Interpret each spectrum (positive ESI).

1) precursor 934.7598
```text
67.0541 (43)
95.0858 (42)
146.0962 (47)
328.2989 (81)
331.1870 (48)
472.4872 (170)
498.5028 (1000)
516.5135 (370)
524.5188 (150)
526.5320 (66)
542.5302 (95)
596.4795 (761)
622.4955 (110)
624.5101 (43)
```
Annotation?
Unknown. Retention 334 s.

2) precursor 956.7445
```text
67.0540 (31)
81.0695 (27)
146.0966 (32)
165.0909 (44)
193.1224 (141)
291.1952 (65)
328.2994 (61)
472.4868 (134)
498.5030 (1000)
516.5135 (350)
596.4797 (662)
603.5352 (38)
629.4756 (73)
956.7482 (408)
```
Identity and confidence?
Unknown. Retention 332 s.

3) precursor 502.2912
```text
55.0549 (146) <C4H7+>
67.0548 (265) <C5H7+>
69.0706 (233) <C5H9+>
79.0548 (235) <C6H7+>
81.0703 (304) <C6H9+>
91.0548 (259) <C7H7+>
93.0703 (214) <C7H9+>
95.0859 (228) <C7H11+>
120.9663 (233)
339.2888 (309)
361.2732 (761) <C21H38NaO3+>
441.2361 (215)
459.2485 (1000) <C21H41NaO7P+ (loss of C2H5N)>
502.2904 (680) <C23H46NNaO7P+ precursor>
```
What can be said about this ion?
Ion formula C23H46NNaO7P+; adduct and structure open. Class: Glycerophospholipids. Confidence 0.99. Retention 336 s.

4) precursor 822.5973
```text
81.0694 (77) <C6H9+>
95.0859 (74) <C7H11+>
124.9999 (100)
184.0733 (170)
384.3242 (196) <C24H43NNaO+>
386.3786 (164)
402.3350 (1000) <C24H45NNaO2+>
404.3877 (88) <C25H51NNaO+>
416.3502 (173) <C25H47NNaO2+>
444.3796 (77)
484.3543 (117)
556.3369 (74) <C27H52NNaO7P+>
681.5815 (106) <C43H78NaO4+>
742.6542 (79)
```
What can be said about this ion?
Ion formula C45H86NNaO8P+; adduct and structure open. Class: Glycerophospholipids. This ion alone may not settle the call. Confidence 0.92. Retention 334 s.

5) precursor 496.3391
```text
57.0706 (111) <C4H9+>
58.0658 (243) <C3H8N+>
60.0815 (124) <C3H10N+>
62.0608 (122) <C2H8NO+>
71.0862 (75) <C5H11+>
86.0969 (458) <C5H12N+>
98.9846 (78) <H4O4P+>
104.1074 (855) <C5H14NO+>
125.0000 (295) <C2H6O4P+>
184.0734 (1000) <C5H15NO4P+>
341.3034 (66)
403.8559 (75)
478.3264 (82)
496.3390 (425) <C24H51NO7P+ precursor>
```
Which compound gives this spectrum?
Level 3: LPC 16:0 | C24H50NO7P | [M+H]+. Retention 337 s.

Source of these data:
Instrument: Q Exactive Plus
Method: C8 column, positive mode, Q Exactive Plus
Run type: blank
Data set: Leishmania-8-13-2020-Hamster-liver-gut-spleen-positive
